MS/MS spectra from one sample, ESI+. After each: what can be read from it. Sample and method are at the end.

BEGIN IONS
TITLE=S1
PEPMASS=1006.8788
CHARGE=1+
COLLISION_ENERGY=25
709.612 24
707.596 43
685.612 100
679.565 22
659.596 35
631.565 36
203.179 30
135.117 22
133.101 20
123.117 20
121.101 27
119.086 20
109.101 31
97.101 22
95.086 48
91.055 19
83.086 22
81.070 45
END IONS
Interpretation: Level 3: TG 62:7 | C65H112O6 | [M+NH4]+. Sum composition; the individual chains are not resolved. Eluted at 17.1 min.
Peak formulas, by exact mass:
81.070: C6H9+
83.086: C6H11+
91.055: C7H7+
95.086: C7H11+
97.101: C7H13+
109.101: C8H13+
119.086: C9H11+
121.101: C9H13+
123.117: C9H15+
133.101: C10H13+
135.117: C10H15+
203.179: C15H23+
631.565: C41H75O4+
659.596: C43H79O4+
679.565: C45H75O4+
685.612: C45H81O4+
707.596: C47H79O4+
709.612: C47H81O4+

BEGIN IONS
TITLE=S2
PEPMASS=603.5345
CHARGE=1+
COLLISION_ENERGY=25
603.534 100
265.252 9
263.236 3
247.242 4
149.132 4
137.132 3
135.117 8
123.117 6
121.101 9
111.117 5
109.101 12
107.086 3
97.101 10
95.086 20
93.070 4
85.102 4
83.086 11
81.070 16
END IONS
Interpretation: The ion is C39H71O4+. Class: Glycerolipids. Eluted at 17.2 min.
Peak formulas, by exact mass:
81.070: C6H9+
83.086: C6H11+
85.102: C6H13+
93.070: C7H9+
95.086: C7H11+
97.101: C7H13+
107.086: C8H11+
109.101: C8H13+
111.117: C8H15+
121.101: C9H13+
123.117: C9H15+
135.117: C10H15+
137.132: C10H17+
149.132: C11H17+
247.242: C18H31+
263.236: C18H31O+
265.252: C18H33O+
603.534: precursor

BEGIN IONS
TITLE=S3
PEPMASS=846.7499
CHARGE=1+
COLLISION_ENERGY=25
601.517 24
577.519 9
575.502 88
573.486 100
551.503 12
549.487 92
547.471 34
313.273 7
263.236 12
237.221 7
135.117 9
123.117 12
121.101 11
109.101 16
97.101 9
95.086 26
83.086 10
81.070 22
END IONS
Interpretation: Lipid: TG 50:3 (C53H96O6, [M+NH4]+). Eluted at 17.2 min.
Peak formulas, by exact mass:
81.070: C6H9+
83.086: C6H11+
95.086: C7H11+
97.101: C7H13+
109.101: C8H13+
121.101: C9H13+
123.117: C9H15+
135.117: C10H15+
263.236: C18H31O+
313.273: C19H37O3+
547.471: C35H63O4+
549.487: C35H65O4+
551.503: C35H67O4+
573.486: C37H65O4+
575.502: C37H67O4+
577.519: C37H69O4+
601.517: C39H69O4+

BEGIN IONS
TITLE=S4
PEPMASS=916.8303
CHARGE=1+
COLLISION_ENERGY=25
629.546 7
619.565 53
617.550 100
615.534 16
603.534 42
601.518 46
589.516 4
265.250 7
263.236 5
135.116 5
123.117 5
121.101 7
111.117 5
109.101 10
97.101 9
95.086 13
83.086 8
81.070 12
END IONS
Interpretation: triacylglycerol; TG 55:3; C58H106O6; [M+NH4]+. Eluted at 17.1 min.
Peak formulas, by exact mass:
81.070: C6H9+
83.086: C6H11+
95.086: C7H11+
97.101: C7H13+
109.101: C8H13+
111.117: C8H15+
121.101: C9H13+
123.117: C9H15+
135.116: C10H15+
601.518: C39H69O4+
603.534: C39H71O4+
615.534: C40H71O4+
617.550: C40H73O4+
619.565: C40H75O4+

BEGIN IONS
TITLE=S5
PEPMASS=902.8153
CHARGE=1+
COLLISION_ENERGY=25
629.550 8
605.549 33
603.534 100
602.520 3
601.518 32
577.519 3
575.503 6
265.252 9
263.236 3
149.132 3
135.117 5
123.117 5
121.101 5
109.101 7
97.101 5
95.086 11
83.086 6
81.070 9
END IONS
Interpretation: Level 3: TG 54:3 | C57H104O6 | [M+NH4]+. Eluted at 17.1 min.
Peak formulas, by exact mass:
81.070: C6H9+
83.086: C6H11+
95.086: C7H11+
97.101: C7H13+
109.101: C8H13+
121.101: C9H13+
123.117: C9H15+
135.117: C10H15+
265.252: C18H33O+
575.503: C37H67O4+
601.518: C39H69O4+
603.534: C39H71O4+
605.549: C39H73O4+
629.550: C41H73O4+

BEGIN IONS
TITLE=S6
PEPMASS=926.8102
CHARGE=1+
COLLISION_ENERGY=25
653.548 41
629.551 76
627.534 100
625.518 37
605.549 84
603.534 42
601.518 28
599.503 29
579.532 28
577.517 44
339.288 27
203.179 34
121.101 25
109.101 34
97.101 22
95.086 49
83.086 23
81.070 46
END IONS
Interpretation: [M+NH4]+ of TG 56:5, C59H104O6 (rule-based lipid annotation). Only the total of carbons and double bonds is known. Eluted at 17.2 min.
Peak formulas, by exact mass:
81.070: C6H9+
83.086: C6H11+
95.086: C7H11+
97.101: C7H13+
109.101: C8H13+
121.101: C9H13+
203.179: C15H23+
339.288: C21H39O3+
599.503: C39H67O4+
601.518: C39H69O4+
603.534: C39H71O4+
625.518: C41H69O4+
627.534: C41H71O4+
629.551: C41H73O4+

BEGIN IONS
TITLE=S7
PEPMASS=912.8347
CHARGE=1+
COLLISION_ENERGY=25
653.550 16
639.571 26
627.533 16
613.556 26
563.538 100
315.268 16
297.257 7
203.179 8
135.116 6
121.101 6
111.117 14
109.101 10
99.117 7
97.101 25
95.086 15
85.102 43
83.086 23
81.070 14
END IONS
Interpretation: Ion C59H110NO5+, likely [M+NH4]+ of C59H106O5; structure open. Class: Glycerolipids. Eluted at 17.1 min.
Peak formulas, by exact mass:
81.070: C6H9+
83.086: C6H11+
85.102: C6H13+
95.086: C7H11+
97.101: C7H13+
99.117: C7H15+
109.101: C8H13+
111.117: C8H15+
121.101: C9H13+
135.116: C10H15+
203.179: C15H23+
315.268: C22H35O+
563.538: C37H71O3+
613.556: C41H73O3+
627.533: C41H71O4+
639.571: C43H75O3+

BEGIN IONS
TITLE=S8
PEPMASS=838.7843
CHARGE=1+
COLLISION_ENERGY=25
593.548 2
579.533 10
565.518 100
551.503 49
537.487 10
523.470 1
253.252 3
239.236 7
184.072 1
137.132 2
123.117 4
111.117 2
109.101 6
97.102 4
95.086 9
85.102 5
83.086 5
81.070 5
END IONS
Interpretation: Level 3: TG 49:0 | C52H100O6 | [M+NH4]+. Eluted at 17.1 min.
Peak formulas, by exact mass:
81.070: C6H9+
83.086: C6H11+
85.102: C6H13+
95.086: C7H11+
97.102: C7H13+
109.101: C8H13+
123.117: C9H15+
239.236: C16H31O+
537.487: C34H65O4+
551.503: C35H67O4+
565.518: C36H69O4+

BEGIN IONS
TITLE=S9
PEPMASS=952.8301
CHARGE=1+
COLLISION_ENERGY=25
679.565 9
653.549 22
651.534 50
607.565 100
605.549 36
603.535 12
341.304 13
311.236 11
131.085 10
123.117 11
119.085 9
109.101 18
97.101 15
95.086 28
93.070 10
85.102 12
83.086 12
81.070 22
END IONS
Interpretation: Ion C61H110NO6+, likely [M+NH4]+ of C61H106O6; structure open. Class: Glycerolipids. Eluted at 17.0 min.
Peak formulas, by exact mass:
81.070: C6H9+
83.086: C6H11+
85.102: C6H13+
93.070: C7H9+
95.086: C7H11+
97.101: C7H13+
109.101: C8H13+
119.085: C9H11+
123.117: C9H15+
131.085: C10H11+
311.236: C22H31O+
341.304: C21H41O3+
603.535: C39H71O4+
605.549: C39H73O4+
607.565: C39H75O4+
651.534: C43H71O4+
653.549: C43H73O4+
679.565: C45H75O4+

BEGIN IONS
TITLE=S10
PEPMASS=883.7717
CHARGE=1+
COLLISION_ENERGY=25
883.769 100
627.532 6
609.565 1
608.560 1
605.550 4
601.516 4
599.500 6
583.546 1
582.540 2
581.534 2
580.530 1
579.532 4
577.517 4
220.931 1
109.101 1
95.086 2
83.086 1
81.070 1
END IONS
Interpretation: Ion C55H104NaO6+, likely [M+Na]+ of C55H104O6; structure open. Class: Glycerolipids. Eluted at 17.1 min.
Peak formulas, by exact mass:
81.070: C6H9+
83.086: C6H11+
95.086: C7H11+
109.101: C8H13+
577.517: C35H70NaO4+
579.532: C35H72NaO4+
583.546: C40H71O2+
599.500: C37H68NaO4+
601.516: C37H70NaO4+
627.532: C39H72NaO4+
883.769: precursor

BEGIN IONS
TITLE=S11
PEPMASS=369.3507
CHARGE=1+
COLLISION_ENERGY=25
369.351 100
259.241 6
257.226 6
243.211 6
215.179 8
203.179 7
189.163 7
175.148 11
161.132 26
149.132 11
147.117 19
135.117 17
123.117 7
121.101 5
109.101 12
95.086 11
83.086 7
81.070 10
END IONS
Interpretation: The ion is C27H45+. Class: Steroids and steroid derivatives. Eluted at 17.2 min.
Peak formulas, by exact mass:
81.070: C6H9+
83.086: C6H11+
95.086: C7H11+
109.101: C8H13+
121.101: C9H13+
123.117: C9H15+
135.117: C10H15+
147.117: C11H15+
149.132: C11H17+
161.132: C12H17+
175.148: C13H19+ (loss of C14H26)
203.179: C15H23+ (loss of C12H22)
215.179: C16H23+ (loss of C11H22)
243.211: C18H27+ (loss of C9H18)
257.226: C19H29+ (loss of C8H16)
369.351: precursor

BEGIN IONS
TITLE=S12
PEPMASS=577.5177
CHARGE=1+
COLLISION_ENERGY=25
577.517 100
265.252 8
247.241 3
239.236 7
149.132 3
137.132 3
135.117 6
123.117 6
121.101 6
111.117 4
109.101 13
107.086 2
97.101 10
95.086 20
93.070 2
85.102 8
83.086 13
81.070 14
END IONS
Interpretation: The ion is C37H69O4+. Class: Glycerolipids. Eluted at 17.1 min.
Peak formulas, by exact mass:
81.070: C6H9+
83.086: C6H11+
85.102: C6H13+
93.070: C7H9+
95.086: C7H11+
97.101: C7H13+
107.086: C8H11+
109.101: C8H13+
111.117: C8H15+
121.101: C9H13+
123.117: C9H15+
135.117: C10H15+
137.132: C10H17+
149.132: C11H17+
247.241: C18H31+
265.252: C18H33O+
577.517: precursor

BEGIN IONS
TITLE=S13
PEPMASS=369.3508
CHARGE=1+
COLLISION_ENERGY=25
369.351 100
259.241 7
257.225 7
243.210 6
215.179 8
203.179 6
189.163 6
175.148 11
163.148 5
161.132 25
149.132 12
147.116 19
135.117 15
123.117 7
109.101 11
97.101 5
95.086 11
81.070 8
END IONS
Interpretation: The ion is C27H45+. Class: Steroids and steroid derivatives. Eluted at 17.1 min.
Peak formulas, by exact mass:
81.070: C6H9+
95.086: C7H11+
97.101: C7H13+
109.101: C8H13+
123.117: C9H15+
135.117: C10H15+
147.116: C11H15+
149.132: C11H17+
161.132: C12H17+
163.148: C12H19+
175.148: C13H19+ (loss of C14H26)
189.163: C14H21+ (loss of C13H24)
203.179: C15H23+ (loss of C12H22)
215.179: C16H23+ (loss of C11H22)
369.351: precursor

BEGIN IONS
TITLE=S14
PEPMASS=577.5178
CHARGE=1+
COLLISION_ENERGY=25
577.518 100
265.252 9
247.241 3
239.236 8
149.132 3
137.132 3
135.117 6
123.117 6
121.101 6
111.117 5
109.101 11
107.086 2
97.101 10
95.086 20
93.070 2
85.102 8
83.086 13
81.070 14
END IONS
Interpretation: The ion is C37H69O4+. Class: Glycerolipids. Eluted at 17.2 min.
Peak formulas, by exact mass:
81.070: C6H9+
83.086: C6H11+
85.102: C6H13+
93.070: C7H9+
95.086: C7H11+
97.101: C7H13+
107.086: C8H11+
109.101: C8H13+
111.117: C8H15+
121.101: C9H13+
123.117: C9H15+
135.117: C10H15+
137.132: C10H17+
149.132: C11H17+
577.518: precursor

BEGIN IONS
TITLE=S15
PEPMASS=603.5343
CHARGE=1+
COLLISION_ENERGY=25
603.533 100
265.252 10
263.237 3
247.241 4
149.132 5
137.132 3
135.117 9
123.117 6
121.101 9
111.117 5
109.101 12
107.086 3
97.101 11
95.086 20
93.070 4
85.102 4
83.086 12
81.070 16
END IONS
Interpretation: The ion is C39H71O4+. Class: Glycerolipids. Eluted at 17.1 min.
Peak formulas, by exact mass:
81.070: C6H9+
83.086: C6H11+
85.102: C6H13+
93.070: C7H9+
95.086: C7H11+
97.101: C7H13+
107.086: C8H11+
109.101: C8H13+
111.117: C8H15+
121.101: C9H13+
123.117: C9H15+
135.117: C10H15+
137.132: C10H17+
149.132: C11H17+
263.237: C18H31O+
265.252: C18H33O+
603.533: precursor

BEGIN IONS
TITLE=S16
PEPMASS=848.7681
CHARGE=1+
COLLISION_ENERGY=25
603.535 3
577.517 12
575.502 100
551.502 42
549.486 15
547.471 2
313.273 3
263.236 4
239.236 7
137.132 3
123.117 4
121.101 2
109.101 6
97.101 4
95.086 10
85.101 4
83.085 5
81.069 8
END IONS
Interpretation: [M+NH4]+ of TG 50:2, C53H98O6 (rule-based lipid annotation). Sum composition; the individual chains are not resolved. Eluted at 17.1 min.
Peak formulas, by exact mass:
81.069: C6H9+
83.085: C6H11+
95.086: C7H11+
109.101: C8H13+
123.117: C9H15+
239.236: C16H31O+
549.486: C35H65O4+
551.502: C35H67O4+
575.502: C37H67O4+

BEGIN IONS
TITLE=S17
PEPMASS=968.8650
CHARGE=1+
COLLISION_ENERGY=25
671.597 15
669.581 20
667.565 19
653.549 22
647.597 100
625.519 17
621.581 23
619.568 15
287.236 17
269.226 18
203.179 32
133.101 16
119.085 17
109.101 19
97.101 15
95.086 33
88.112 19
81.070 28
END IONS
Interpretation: Ion C62H114NO6+, likely [M+NH4]+ of C62H110O6; structure open. Class: Glycerolipids. Eluted at 17.2 min.
Peak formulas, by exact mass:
81.070: C6H9+
95.086: C7H11+
97.101: C7H13+
109.101: C8H13+
119.085: C9H11+
133.101: C10H13+
203.179: C15H23+
269.226: C20H29+
287.236: C20H31O+
619.568: C40H75O4+
621.581: C40H77O4+
625.519: C41H69O4+
647.597: C42H79O4+
653.549: C43H73O4+
667.565: C44H75O4+
669.581: C44H77O4+
671.597: C44H79O4+

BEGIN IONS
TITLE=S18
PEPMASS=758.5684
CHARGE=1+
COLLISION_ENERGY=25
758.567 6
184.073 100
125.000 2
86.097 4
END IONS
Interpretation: [M+H]+ of PC 34:2, C42H80NO8P. Eluted at 17.1 min.
Peak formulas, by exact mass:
86.097: C5H12N+
184.073: C5H15NO4P+
758.567: precursor

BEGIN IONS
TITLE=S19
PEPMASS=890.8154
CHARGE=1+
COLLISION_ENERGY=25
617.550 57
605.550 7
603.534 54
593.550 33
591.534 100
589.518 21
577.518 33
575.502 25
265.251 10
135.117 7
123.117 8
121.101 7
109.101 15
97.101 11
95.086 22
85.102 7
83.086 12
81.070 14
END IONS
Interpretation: [M+NH4]+ of TG 53:2, C56H104O6 (rule-based lipid annotation). Only the total of carbons and double bonds is known. Eluted at 17.1 min.
Peak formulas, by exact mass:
81.070: C6H9+
83.086: C6H11+
85.102: C6H13+
95.086: C7H11+
97.101: C7H13+
109.101: C8H13+
121.101: C9H13+
123.117: C9H15+
135.117: C10H15+
575.502: C37H67O4+
577.518: C37H69O4+
589.518: C38H69O4+
591.534: C38H71O4+
593.550: C38H73O4+
603.534: C39H71O4+
605.550: C39H73O4+
617.550: C40H73O4+

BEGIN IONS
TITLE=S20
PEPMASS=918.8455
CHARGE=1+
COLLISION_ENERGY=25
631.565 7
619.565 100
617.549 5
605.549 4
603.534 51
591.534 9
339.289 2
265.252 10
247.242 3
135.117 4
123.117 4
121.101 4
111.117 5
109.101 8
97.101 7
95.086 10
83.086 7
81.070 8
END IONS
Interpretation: Lipid: TG 55:2 (C58H108O6, [M+NH4]+). Eluted at 17.2 min.
Peak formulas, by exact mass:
81.070: C6H9+
83.086: C6H11+
95.086: C7H11+
97.101: C7H13+
109.101: C8H13+
111.117: C8H15+
121.101: C9H13+
135.117: C10H15+
591.534: C38H71O4+
603.534: C39H71O4+
617.549: C40H73O4+
619.565: C40H75O4+
631.565: C41H75O4+

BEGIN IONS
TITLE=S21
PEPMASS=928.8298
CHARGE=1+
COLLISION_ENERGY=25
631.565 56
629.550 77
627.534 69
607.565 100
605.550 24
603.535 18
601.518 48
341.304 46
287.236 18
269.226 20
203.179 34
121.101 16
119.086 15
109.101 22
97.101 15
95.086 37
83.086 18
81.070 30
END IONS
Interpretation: Lipid: TG 56:4 (C59H106O6, [M+NH4]+). Eluted at 17.2 min.
Peak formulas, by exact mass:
81.070: C6H9+
83.086: C6H11+
95.086: C7H11+
97.101: C7H13+
109.101: C8H13+
119.086: C9H11+
121.101: C9H13+
203.179: C15H23+
269.226: C20H29+
601.518: C39H69O4+
603.535: C39H71O4+
605.550: C39H73O4+
607.565: C39H75O4+
627.534: C41H71O4+
629.550: C41H73O4+
631.565: C41H75O4+

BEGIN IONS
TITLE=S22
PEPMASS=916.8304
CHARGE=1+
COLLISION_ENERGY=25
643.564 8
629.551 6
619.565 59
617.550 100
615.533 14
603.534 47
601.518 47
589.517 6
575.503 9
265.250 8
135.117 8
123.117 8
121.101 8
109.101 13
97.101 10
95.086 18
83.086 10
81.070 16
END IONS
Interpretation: Level 3: TG 55:3 | C58H106O6 | [M+NH4]+. Eluted at 17.2 min.
Peak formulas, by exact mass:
81.070: C6H9+
83.086: C6H11+
95.086: C7H11+
97.101: C7H13+
109.101: C8H13+
121.101: C9H13+
123.117: C9H15+
135.117: C10H15+
575.503: C37H67O4+
601.518: C39H69O4+
603.534: C39H71O4+
615.533: C40H71O4+
617.550: C40H73O4+
619.565: C40H75O4+
629.551: C41H73O4+
643.564: C42H75O4+

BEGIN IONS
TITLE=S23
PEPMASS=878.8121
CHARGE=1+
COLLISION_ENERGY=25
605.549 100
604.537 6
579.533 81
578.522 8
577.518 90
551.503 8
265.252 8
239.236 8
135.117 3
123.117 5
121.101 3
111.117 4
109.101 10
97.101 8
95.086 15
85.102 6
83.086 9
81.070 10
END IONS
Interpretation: Level 3: TG 52:1 | C55H104O6 | [M+NH4]+. Eluted at 17.1 min.
Peak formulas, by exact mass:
81.070: C6H9+
83.086: C6H11+
85.102: C6H13+
95.086: C7H11+
97.101: C7H13+
109.101: C8H13+
111.117: C8H15+
123.117: C9H15+
239.236: C16H31O+
265.252: C18H33O+
551.503: C35H67O4+
577.518: C37H69O4+
605.549: C39H73O4+

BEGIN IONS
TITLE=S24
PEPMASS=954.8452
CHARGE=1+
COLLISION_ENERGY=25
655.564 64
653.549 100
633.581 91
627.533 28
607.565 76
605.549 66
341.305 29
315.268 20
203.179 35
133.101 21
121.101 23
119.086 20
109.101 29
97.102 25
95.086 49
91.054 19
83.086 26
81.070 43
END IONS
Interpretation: Ion C61H112NO6+, likely [M+NH4]+ of C61H108O6; structure open. Class: Glycerolipids. Eluted at 17.2 min.
Peak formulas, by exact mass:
81.070: C6H9+
83.086: C6H11+
91.054: C7H7+
95.086: C7H11+
97.102: C7H13+
109.101: C8H13+
119.086: C9H11+
121.101: C9H13+
133.101: C10H13+
203.179: C15H23+
315.268: C22H35O+
341.305: C21H41O3+
605.549: C39H73O4+
607.565: C39H75O4+
627.533: C41H71O4+
633.581: C41H77O4+
653.549: C43H73O4+
655.564: C43H75O4+

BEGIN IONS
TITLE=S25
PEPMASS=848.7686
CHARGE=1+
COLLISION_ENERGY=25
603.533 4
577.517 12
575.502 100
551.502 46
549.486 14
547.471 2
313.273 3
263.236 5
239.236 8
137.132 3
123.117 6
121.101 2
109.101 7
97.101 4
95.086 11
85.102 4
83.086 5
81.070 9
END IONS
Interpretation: Lipid: TG 50:2 (C53H98O6, [M+NH4]+). Only the total of carbons and double bonds is known. Eluted at 17.0 min.
Peak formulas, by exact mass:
81.070: C6H9+
83.086: C6H11+
85.102: C6H13+
95.086: C7H11+
97.101: C7H13+
109.101: C8H13+
123.117: C9H15+
263.236: C18H31O+
551.502: C35H67O4+

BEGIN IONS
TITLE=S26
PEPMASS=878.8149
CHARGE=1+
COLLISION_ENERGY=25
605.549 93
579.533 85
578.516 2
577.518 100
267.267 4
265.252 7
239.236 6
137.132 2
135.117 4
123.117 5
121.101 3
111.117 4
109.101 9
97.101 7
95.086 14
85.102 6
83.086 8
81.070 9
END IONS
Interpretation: triacylglycerol; TG 52:1; C55H104O6; [M+NH4]+. Eluted at 17.2 min.
Peak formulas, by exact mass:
81.070: C6H9+
83.086: C6H11+
85.102: C6H13+
95.086: C7H11+
97.101: C7H13+
109.101: C8H13+
123.117: C9H15+
239.236: C16H31O+
265.252: C18H33O+
577.518: C37H69O4+
579.533: C37H71O4+
605.549: C39H73O4+

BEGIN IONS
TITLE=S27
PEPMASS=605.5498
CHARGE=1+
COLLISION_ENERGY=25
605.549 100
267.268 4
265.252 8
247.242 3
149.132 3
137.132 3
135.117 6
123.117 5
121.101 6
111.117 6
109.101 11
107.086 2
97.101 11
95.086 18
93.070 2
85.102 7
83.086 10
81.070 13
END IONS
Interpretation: The ion is C39H73O4+. Class: Glycerolipids. Eluted at 17.2 min.
Peak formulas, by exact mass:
81.070: C6H9+
83.086: C6H11+
85.102: C6H13+
93.070: C7H9+
95.086: C7H11+
97.101: C7H13+
107.086: C8H11+
109.101: C8H13+
111.117: C8H15+
121.101: C9H13+
123.117: C9H15+
135.117: C10H15+
137.132: C10H17+
149.132: C11H17+
247.242: C18H31+
267.268: C18H35O+
605.549: precursor

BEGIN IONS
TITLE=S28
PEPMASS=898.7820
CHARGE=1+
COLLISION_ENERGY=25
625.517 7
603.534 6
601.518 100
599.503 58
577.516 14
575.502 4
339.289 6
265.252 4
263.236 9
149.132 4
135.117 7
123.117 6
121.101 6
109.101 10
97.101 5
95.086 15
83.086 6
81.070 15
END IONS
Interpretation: Level 3: TG 54:5 | C57H100O6 | [M+NH4]+. Sum composition; the individual chains are not resolved. Eluted at 17.1 min.
Peak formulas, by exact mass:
81.070: C6H9+
83.086: C6H11+
95.086: C7H11+
97.101: C7H13+
109.101: C8H13+
121.101: C9H13+
123.117: C9H15+
135.117: C10H15+
149.132: C11H17+
265.252: C18H33O+
339.289: C21H39O3+
575.502: C37H67O4+
599.503: C39H67O4+
601.518: C39H69O4+
603.534: C39H71O4+

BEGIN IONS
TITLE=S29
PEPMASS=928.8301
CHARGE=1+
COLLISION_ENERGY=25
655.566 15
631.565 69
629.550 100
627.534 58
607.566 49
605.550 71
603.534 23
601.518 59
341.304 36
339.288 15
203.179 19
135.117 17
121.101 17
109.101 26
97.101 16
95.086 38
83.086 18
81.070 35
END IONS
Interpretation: Level 3: TG 56:4 | C59H106O6 | [M+NH4]+. Eluted at 17.1 min.
Peak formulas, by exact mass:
81.070: C6H9+
83.086: C6H11+
95.086: C7H11+
97.101: C7H13+
109.101: C8H13+
121.101: C9H13+
135.117: C10H15+
203.179: C15H23+
341.304: C21H41O3+
601.518: C39H69O4+
603.534: C39H71O4+
605.550: C39H73O4+
607.566: C39H75O4+
627.534: C41H71O4+
629.550: C41H73O4+
631.565: C41H75O4+
655.566: C43H75O4+

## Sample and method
Acquired on: Thermo Q Exactive Plus Orbitrap
Run type: pooled QC
Method: positive mode, reversed phase C18
Sample: material: Liver; chromatography: Reversed phase; ACQUITY UPLC CSH C18 (100 x 2.1mm,1.7um)
Dataset: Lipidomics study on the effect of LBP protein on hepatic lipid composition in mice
